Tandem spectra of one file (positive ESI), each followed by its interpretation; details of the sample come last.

Spectrum(id="F1", pepmass=202.1077, z="1+", mz=np.array([86.0966, 95.0490, 98.0239, 110.0605, 116.0343, 124.0757, 138.0912, 142.0322, 142.0865, 156.0658, 156.1023, 156.1382, 157.0977, 160.0969, 166.0865, 167.0704, 175.1301, 184.0975, 202.1077]), intensity=np.array([6, 7, 6, 5, 31, 38, 10, 7, 32, 7, 9, 20, 8, 9, 7, 6, 6, 67, 100]), ion=["C5H12N+", "C6H7O+", "C4H4NO2+", "C6H8NO+ (C3H8O3 lost)", "C4H6NO3+ (C5H10O lost)", "C7H10NO+ (C2H6O3 lost)", "C8H12NO+ (CH2O2 + H2O lost)", "", "C7H12NO2+ (C2H4O2 lost)", "C7H10NO3+ (C2H6O lost)", "C8H14NO2+ (CH2O2 lost)", "", "", "C7H14NO3+ (C2H2O lost)", "C9H12NO2+ (2 H2O lost)", "C9H11O3+ (H2O + NH3 lost)", "", "C9H14NO3+ (H2O lost)", "C9H16NO4+ (precursor)"])
Interpretation: Ion formula C9H16NO4+; adduct and structure open. It comes off at 0.6 min.

Spectrum(id="F2", pepmass=295.1387, z="1+", mz=np.array([81.0337, 85.0286, 87.0806, 91.0392, 97.0285, 99.0440, 109.0287, 120.0809, 127.0390, 145.0496]), intensity=np.array([4, 100, 16, 7, 24, 4, 9, 5, 27, 28]), ion=["C5H5O+", "C4H5O2+", "C5H11O+", "C3H7O3+", "C5H5O2+", "", "C6H5O2+", "", "C6H7O3+", "C6H9O4+"])
Interpretation: Ion C12H23O8+, likely [M+H]+ of C12H22O8; structure open. It comes off at 1.5 min.

Spectrum(id="F3", pepmass=338.1812, z="1+", mz=np.array([81.0703, 85.0286, 95.0856, 113.0962, 115.0753, 123.0805, 141.0911, 159.1018]), intensity=np.array([6, 11, 60, 7, 27, 42, 100, 45]), ion=["C6H9+", "C4H5O2+", "C7H11+", "C7H13O+", "C6H11O2+", "C8H11O+", "C8H13O2+", "C8H15O3+"])
Interpretation: Ion C14H28NO8+, likely [M+NH4]+ of C14H24O8; structure open. It comes off at 1.6 min.

Spectrum(id="F4", pepmass=206.1545, z="1+", mz=np.array([93.0699, 94.0731, 116.0528, 121.0647, 122.0683, 132.0808, 146.0965, 147.0915, 178.0500, 188.1066, 188.1433, 188.1684, 206.1542]), intensity=np.array([1, 1, 2, 1, 2, 1, 1, 2, 7, 1, 20, 1, 100]), ion=["", "", "", "C8H9O+ (C5H11N lost)", "", "", "C10H12N+ (C3H8O lost)", "", "", "", "C13H18N+ (H2O lost)", "", "C13H20NO+ (precursor)"])
Interpretation: Ion C13H20NO+, likely [M+H]+ of C13H19NO; structure open. It comes off at 1.6 min.

Spectrum(id="F5", pepmass=325.1497, z="1+", mz=np.array([81.0700, 85.0286, 85.0648, 99.0805, 109.0648, 117.0911, 127.0754, 163.0391, 163.0967]), intensity=np.array([10, 4, 3, 26, 20, 100, 52, 8, 6]), ion=["C6H9+", "", "", "C6H11O+", "C7H9O+", "C6H13O2+", "C7H11O2+", "C9H7O3+", "C7H15O4+"])
Interpretation: Ion C13H25O9+, likely [M+H]+ of C13H24O9; structure open. It comes off at 1.6 min.

Spectrum(id="F6", pepmass=291.1741, z="1+", mz=np.array([84.0810, 86.0966, 132.0843, 245.0957, 291.1769]), intensity=np.array([39, 5, 100, 5, 17]), ion=["C5H10N+", "C5H12N+", "C6H14NS+", "", "C13H27N2O3S+ (precursor)"])
Interpretation: Ion C13H27N2O3S+, likely [M+H]+ of C13H26N2O3S; structure open. Likely class: Carboxylic acids and derivatives. It comes off at 1.9 min.

Spectrum(id="F7", pepmass=460.2181, z="1+", mz=np.array([85.0287, 123.0806, 165.0913, 203.1070, 233.1176, 245.1169, 263.1281]), intensity=np.array([2, 22, 100, 2, 4, 2, 16]), ion=["", "C8H11O+", "C10H13O2+", "", "", "", "C15H19O4+"])
Interpretation: Best ion formula, uncertain: C21H34NO10+. It comes off at 2.0 min.

Spectrum(id="F8", pepmass=482.2600, z="1+", mz=np.array([81.0697, 85.0287, 87.0443, 91.0543, 93.0700, 95.0855, 97.0285, 97.0648, 105.0700, 107.0855, 115.0390, 119.0854, 121.1011, 127.0390, 133.0497, 133.1013, 135.1169, 137.0599, 139.0653, 145.0497, 153.1276, 175.0759, 202.0749, 234.1492, 241.0705, 259.0811, 267.1595, 447.3468]), intensity=np.array([6, 38, 25, 5, 63, 13, 51, 4, 4, 97, 67, 5, 13, 16, 49, 3, 100, 14, 3, 18, 23, 5, 3, 4, 4, 5, 4, 5]), ion=["C6H9+", "C4H5O2+", "C4H7O2+", "", "C7H9+", "C7H11+", "C5H5O2+", "", "", "C8H11+", "C5H7O3+", "", "C9H13+", "C6H7O3+", "C5H9O4+", "", "C10H15+", "", "", "C6H9O4+", "C10H17O+", "", "", "", "C11H13O6+", "C11H15O7+", "", ""])
Interpretation: Level 3: related to the [M+NH4]+ ion of a known compound, CC(O)C=CC1C(C)CC(OC2OC(COC3OCC(O)(CO)C3O)C(O)C(O)C2O)CC1(C)C, with -C3H6 (-42.0470 Da). (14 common, 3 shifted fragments) Formula C21H36O11, [M+NH4]+. The link is tentative. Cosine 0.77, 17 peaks. It comes off at 2.2 min.

Spectrum(id="F9", pepmass=354.2123, z="1+", mz=np.array([81.0700, 85.0286, 93.0698, 95.0856, 97.0648, 97.1012, 111.1168, 121.1012, 139.1117, 145.0492, 157.1225, 175.1334, 272.9883]), intensity=np.array([7, 8, 7, 7, 7, 8, 8, 22, 100, 3, 99, 14, 2]), ion=["C6H9+", "C4H5O2+", "C7H9+", "C7H11+", "C6H9O+", "C7H13+", "C8H15+", "C9H13+", "C9H15O+", "", "C9H17O2+", "C9H19O3+", ""])
Interpretation: Ion C15H32NO8+, likely [M+NH4]+ of C15H28O8; structure open. It comes off at 2.4 min.

Spectrum(id="F10", pepmass=389.1422, z="1+", mz=np.array([227.0531, 303.1410, 327.1414, 345.1524, 389.1420]), intensity=np.array([2, 17, 3, 80, 100]), ion=["", "C12H24NaO7+ (C3H2O3 lost)", "", "C14H26NaO8+ (CO2 lost)", "C15H26NaO10+ (precursor)"])
Interpretation: Ion C15H26NaO10+, likely [M+Na]+ of C15H26O10; structure open. It comes off at 2.4 min.

Spectrum(id="F11", pepmass=289.0710, z="1+", mz=np.array([88.0866, 90.9765, 104.0220, 145.0283, 153.0184, 154.9029, 163.0392, 170.1545, 171.0289, 179.0340, 243.1394, 271.0607, 289.0706]), intensity=np.array([2, 2, 2, 5, 66, 2, 63, 18, 13, 9, 2, 3, 100]), ion=["", "", "", "C9H5O2+", "C7H5O4+", "", "C9H7O3+", "", "C7H7O5+", "C9H7O4+", "", "", "C15H13O6+ (precursor)"])
Interpretation: Ion formula C15H13O6+; adduct and structure open. It comes off at 2.7 min.

Spectrum(id="F12", pepmass=249.1488, z="1+", mz=np.array([81.0700, 85.0286, 95.0492, 105.0699, 119.0856, 121.1015, 123.0811, 127.0395, 131.0849, 133.1015, 135.0806, 143.0852, 145.1016, 147.0804, 147.1169, 159.1175, 161.0963, 161.1327, 165.0906, 171.1165, 175.1489, 185.1329, 189.0912, 189.1275, 193.0857, 203.1433, 231.1380, 249.1485]), intensity=np.array([6, 7, 7, 13, 15, 5, 5, 7, 5, 14, 6, 5, 7, 12, 37, 7, 18, 16, 5, 12, 6, 25, 6, 45, 6, 28, 69, 100]), ion=["C6H9+", "C4H5O2+", "C6H7O+", "C8H9+", "C9H11+", "C9H13+", "C8H11O+", "C6H7O3+", "C10H11+", "C10H13+", "C9H11O+", "C11H11+", "C11H13+", "C10H11O+", "C11H15+", "C12H15+ (C3H6O3 lost)", "C11H13O+ (C4H8O2 lost)", "C12H17+ (C3H4O3 lost)", "C10H13O2+ (C5H8O lost)", "C13H15+ (C2H6O3 lost)", "C13H19+ (C2H2O3 lost)", "C14H17+ (CH2O2 + H2O lost)", "C12H13O2+ (C3H8O lost)", "C13H17O+ (C2H4O2 lost)", "C11H13O3+ (C4H8 lost)", "C14H19O+ (CH2O2 lost)", "C15H19O2+ (H2O lost)", "C15H21O3+ (precursor)"])
Interpretation: Ion formula C15H21O3+; adduct and structure open. It comes off at 2.8 min.

Spectrum(id="F13", pepmass=699.1920, z="1+", mz=np.array([81.0338, 84.0780, 97.0286, 105.0337, 109.0285, 122.1568, 128.1700, 163.0431, 193.8849, 195.0866, 218.7694, 249.0760, 252.7994, 283.0603, 295.0602, 309.0762, 313.0704, 323.0930, 333.6821, 337.0706, 361.0706, 367.0812, 379.0820, 397.0909, 415.1020, 433.1139]), intensity=np.array([3, 3, 3, 29, 3, 2, 3, 2, 3, 3, 2, 4, 3, 44, 4, 5, 100, 3, 3, 36, 3, 15, 13, 10, 15, 11]), ion=["", "", "", "C7H5O+", "", "", "", "", "", "", "", "", "", "C16H11O5+", "C17H11O5+", "C18H13O5+", "C17H13O6+", "", "", "C19H13O6+", "", "C20H15O7+", "C21H15O7+", "C21H17O8+", "C21H19O9+", "C21H21O10+"])
Interpretation: Ion C34H35O16+, likely [M+H]+ of C34H34O16; structure open. Likely class: Flavonoids. It comes off at 2.9 min.
Structure candidates for C34H34O16 [M+H]+, most likely first: O=C(OCC1OC(OC2C(c3c(O)cc4oc(-c5ccc(O)cc5)cc(=O)c4c3O)OC(CO)C(O)C2O)C(O)C(O)C1O)c1ccccc1 (in silico) 12%; O=C(OCC1OC(Oc2cc3oc(-c4ccc(O)cc4)cc(=O)c3c(O)c2C2OC(CO)C(O)C(O)C2O)C(O)C(O)C1O)c1ccccc1 (in silico) 5%; something else 83%

Spectrum(id="F14", pepmass=256.1548, z="1+", mz=np.array([79.0545, 81.0702, 97.0650, 103.0390, 107.0493, 109.1012, 125.0598, 133.1012, 135.1168, 147.1169, 158.9283, 175.1121, 177.1271, 193.1225, 195.1383, 221.1176, 232.9297, 239.1281, 250.9391, 256.1545]), intensity=np.array([5, 9, 3, 4, 3, 11, 55, 6, 5, 4, 3, 3, 5, 64, 3, 12, 5, 100, 3, 25]), ion=["C6H7+", "C6H9+", "", "C4H7O3+", "", "C8H13+", "C7H9O2+", "C10H13+", "C10H15+", "", "", "", "C12H17O+ (CH5NO3 lost)", "C12H17O2+ (CH5NO2 lost)", "", "C13H17O3+ (H2O + NH3 lost)", "", "C13H19O4+ (NH3 lost)", "", "C13H22NO4+ (precursor)"])
Interpretation: Ion formula C13H22NO4+; adduct and structure open. It comes off at 2.9 min.

Spectrum(id="F15", pepmass=427.1395, z="1+", mz=np.array([81.0338, 83.0495, 85.0286, 91.0542, 97.0284, 104.0292, 105.0337, 109.0284, 111.0440, 127.0387, 167.0859, 179.0858, 197.0958, 203.0522, 221.0973, 231.0495]), intensity=np.array([100, 8, 36, 40, 11, 8, 58, 15, 69, 36, 100, 16, 34, 18, 10, 9]), ion=["C5H5O+", "C5H7O+", "C4H5O2+", "C7H7+", "C5H5O2+", "", "C7H5O+", "C6H5O2+", "C6H7O2+", "C6H7O3+", "C13H11+", "C14H11+", "C14H13O+", "", "", "C9H11O7+"])
Interpretation: Best ion formula, uncertain: C23H23O8+. It comes off at 3.1 min.

Spectrum(id="F16", pepmass=725.2064, z="1+", mz=np.array([103.0543, 122.8385, 127.0400, 131.0493, 134.8200, 139.8888, 149.0599, 271.0586, 283.0606, 309.0755, 313.0701, 337.0714, 349.0735, 367.0821, 379.0813, 397.0916, 415.1017, 433.1127]), intensity=np.array([6, 3, 3, 93, 3, 3, 6, 4, 50, 7, 100, 37, 5, 19, 15, 4, 13, 20]), ion=["C8H7+", "", "", "C9H7O+", "", "", "C9H9O2+", "", "C16H11O5+", "C18H13O5+", "C17H13O6+", "C19H13O6+", "", "C20H15O7+", "C21H15O7+", "C21H17O8+", "C21H19O9+", "C21H21O10+"])
Interpretation: Ion C36H37O16+, likely [M+H]+ of C36H36O16; structure open. Likely class: Flavonoids. It comes off at 3.1 min.
Structure candidates for C36H36O16 [M+H]+, most likely first: O=C(C=Cc1ccccc1)OCC1OC(OC2C(c3c(O)cc4oc(-c5ccc(O)cc5)cc(=O)c4c3O)OC(CO)C(O)C2O)C(O)C(O)C1O (in silico) 9%; O=C(C=Cc1ccccc1)OCC1OC(Oc2cc3oc(-c4ccc(O)cc4)cc(=O)c3c(O)c2C2OC(CO)C(O)C(O)C2O)C(O)C(O)C1O (in silico) 7%; something else 84%

Spectrum(id="F17", pepmass=620.2559, z="1+", mz=np.array([93.0700, 97.0649, 99.0443, 105.0701, 107.0493, 121.0649, 125.0594, 133.0648, 143.0706, 145.1014, 155.0853, 159.0804, 159.1172, 169.1014, 173.0963, 187.1120, 191.1062, 197.0961, 205.1227, 215.1070, 233.1175, 233.1408, 319.1184, 337.1281, 355.1393, 499.1827]), intensity=np.array([6, 5, 2, 15, 4, 22, 6, 24, 6, 25, 2, 8, 12, 8, 84, 47, 2, 15, 18, 100, 63, 2, 2, 18, 13, 7]), ion=["C7H9+", "C6H9O+", "", "C8H9+", "C7H7O+", "C8H9O+", "C7H9O2+", "C9H9O+", "C7H11O3+", "C11H13+", "", "C11H11O+", "C12H15+", "C13H13+", "C12H13O+", "C13H15O+", "", "C14H13O+", "C13H17O2+", "C14H15O2+", "C14H17O3+", "", "", "C17H21O7+", "C17H23O8+", "C23H31O12+"])
Interpretation: Ion C27H42NO15+, likely [M+NH4]+ of C27H38O15; structure open. It comes off at 3.2 min.

Spectrum(id="F18", pepmass=251.1645, z="1+", mz=np.array([93.0698, 95.0856, 107.0854, 109.1011, 119.0856, 121.1012, 131.0855, 133.1014, 135.0811, 135.1170, 145.1014, 147.1167, 149.0965, 149.1325, 159.1171, 163.1483, 173.1326, 175.1114, 177.1273, 177.1639, 187.1484, 191.1066, 191.1431, 205.1589, 215.1436, 233.1178, 233.1538, 251.1642]), intensity=np.array([8, 3, 16, 3, 6, 16, 7, 7, 3, 12, 13, 6, 14, 7, 3, 11, 9, 6, 8, 8, 14, 7, 91, 64, 26, 3, 100, 91]), ion=["C7H9+", "", "C8H11+", "", "C9H11+", "C9H13+", "C10H11+", "C10H13+", "", "C10H15+", "C11H13+", "C11H15+", "C10H13O+", "C11H17+", "", "C12H19+ (C3H4O3 lost)", "C13H17+ (C2H6O3 lost)", "C12H15O+ (C3H8O2 lost)", "C12H17O+ (C3H6O2 lost)", "C13H21+ (C2H2O3 lost)", "C14H19+ (CH2O2 + H2O lost)", "C12H15O2+ (C3H8O lost)", "C13H19O+ (C2H4O2 lost)", "C14H21O+ (CH2O2 lost)", "C15H19O+ (2 H2O lost)", "", "C15H21O2+ (H2O lost)", "C15H23O3+ (precursor)"])
Interpretation: Ion formula C15H23O3+; adduct and structure open. It comes off at 3.2 min.

Spectrum(id="F19", pepmass=382.2084, z="1+", mz=np.array([81.0335, 81.9282, 85.0285, 87.0079, 87.0125, 97.0287, 99.0444, 105.0185, 109.0284, 127.0392, 145.0496, 159.0294, 197.8905, 231.0501, 244.3004, 249.0602]), intensity=np.array([7, 4, 100, 37, 5, 38, 7, 94, 24, 77, 38, 19, 5, 26, 5, 9]), ion=["C5H5O+", "", "C4H5O2+", "C3H3O3+", "", "C5H5O2+", "C5H7O2+", "C3H5O4+", "C6H5O2+", "C6H7O3+", "C6H9O4+", "C6H7O5+", "", "", "", ""])
Interpretation: Ion C16H32NO9+, likely [M+NH4]+ of C16H28O9; structure open. Likely class: Fatty Acyls. It comes off at 3.3 min.

Spectrum(id="F20", pepmass=493.1331, z="1+", mz=np.array([88.0880, 105.8550, 171.0053, 245.0539, 245.0786, 271.0419, 387.7830, 449.1434, 486.1973, 493.1328]), intensity=np.array([2, 2, 5, 4, 100, 22, 2, 10, 2, 24]), ion=["", "", "", "", "C12H14NaO4+", "C9H12NaO8+", "", "C20H26NaO10+ (CO2 lost)", "", "C21H26NaO12+ (precursor)"])
Interpretation: Ion C21H26NaO12+, likely [M+Na]+ of C21H26O12; structure open. It comes off at 3.4 min.
Structure candidates for C21H26O12 [M+Na]+, most likely first: CCCCOC(=O)c1ccccc1C(=O)OC1OC(COC(=O)CC(=O)O)C(O)C(O)C1O (in silico) 14%; something else 86%

Spectrum(id="F21", pepmass=408.2238, z="1+", mz=np.array([81.0337, 85.0285, 87.0078, 97.0286, 99.0441, 105.0183, 109.0286, 127.0390, 145.0496, 159.0284, 231.0502, 249.0606]), intensity=np.array([12, 100, 29, 26, 9, 89, 34, 82, 31, 9, 21, 5]), ion=["C5H5O+", "C4H5O2+", "C3H3O3+", "C5H5O2+", "C5H7O2+", "C3H5O4+", "C6H5O2+", "C6H7O3+", "C6H9O4+", "C6H7O5+", "", "C9H13O8+"])
Interpretation: Ion C18H34NO9+, likely [M+NH4]+ of C18H30O9; structure open. It comes off at 3.7 min.

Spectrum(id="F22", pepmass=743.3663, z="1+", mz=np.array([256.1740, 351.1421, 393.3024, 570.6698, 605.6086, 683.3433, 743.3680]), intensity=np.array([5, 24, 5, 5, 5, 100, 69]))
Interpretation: Not annotated. It comes off at 3.7 min.

Spectrum(id="F23", pepmass=235.1698, z="1+", mz=np.array([85.9775, 105.0702, 133.0650, 179.1071, 213.8153, 235.1695]), intensity=np.array([3, 3, 33, 21, 3, 100]), ion=["", "C8H9+", "C9H9O+", "C11H15O2+ (C4H8 lost)", "", "C15H23O2+ (precursor)"])
Interpretation: Ion C15H23O2+, likely [M+H]+ of C15H22O2; structure open. It comes off at 5.2 min.
Structure candidates for C15H22O2 [M+H]+, most likely first: 3,5-Ditert-butyl-4-hydroxybenzaldehyde, CC(C)(C)c1cc(C=O)cc(C(C)(C)C)c1O 14%; 3,5-Di-tert-butylsalicylaldehyde, CC(C)(C)c1cc(C=O)c(O)c(C(C)(C)C)c1 3%; something else 83%

Spectrum(id="F24", pepmass=738.5076, z="1+", mz=np.array([79.0546, 81.0701, 83.0860, 91.0543, 93.0700, 95.0855, 98.0600, 105.0698, 107.0856, 109.1013, 119.0855, 120.9662, 121.1009, 133.1011, 135.1168, 145.1010, 161.1319, 164.0085, 304.2631, 304.2960, 306.2789, 335.2577, 337.2739, 575.5029, 595.4722, 597.4845, 672.6257]), intensity=np.array([7, 20, 3, 4, 8, 16, 2, 2, 4, 4, 2, 7, 3, 3, 3, 2, 2, 7, 72, 4, 100, 32, 36, 2, 7, 7, 2]), ion=["C6H7+", "C6H9+", "", "", "C7H9+", "C7H11+", "", "", "", "C8H13+", "", "", "", "", "", "", "", "", "C20H34NO+", "", "C20H36NO+", "C21H35O3+", "C21H37O3+", "", "", "", ""])
Interpretation: Ion C41H73NO8P+, likely [M+H]+ of C41H72NO8P; structure open. Likely class: Glycerophospholipids. It comes off at 5.4 min.
Structure candidates for C41H72NO8P [M+H]+, most likely first: CCC=CCC=CCC=CCCCCCCCC(=O)OCC(O)COP(=O)(O)OCCNC(=O)CCCCCCCC=CCC=CCCCCC 30%; something else 70%

Spectrum(id="F25", pepmass=571.4728, z="1+", mz=np.array([79.0544, 81.0700, 83.0856, 85.1014, 91.0541, 93.0699, 95.0857, 97.1012, 105.0698, 107.0855, 109.1013, 111.1170, 117.0696, 119.0857, 121.1011, 131.0855, 133.1011, 135.1166, 145.1010, 147.1167, 149.1326, 159.1164, 161.1327, 175.1485, 187.1481, 261.2210, 447.3460, 571.4721]), intensity=np.array([32, 31, 35, 3, 13, 39, 29, 41, 13, 19, 14, 11, 3, 9, 33, 4, 10, 14, 9, 3, 4, 4, 4, 3, 2, 4, 3, 100]), ion=["C6H7+", "C6H9+", "C6H11+", "C6H13+", "C7H7+", "C7H9+", "C7H11+", "C7H13+", "C8H9+", "C8H11+", "C8H13+", "C8H15+", "C9H9+", "C9H11+", "C9H13+", "C10H11+", "C10H13+", "C10H15+", "C11H13+", "C11H15+", "C11H17+", "C12H15+", "C12H17+", "C13H19+", "C14H19+", "C18H29O+", "C28H47O4+", "C37H63O4+ (precursor)"])
Interpretation: Ion formula C37H63O4+; adduct and structure open. Likely class: Glycerolipids. It comes off at 7.7 min.

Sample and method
Species: Cucumis melo
Mass spectrometer: Q Exactive
Material: leaf 2
Treatment: uninoculated control
Study: bacterized plants
Keywords: Bacterized plants
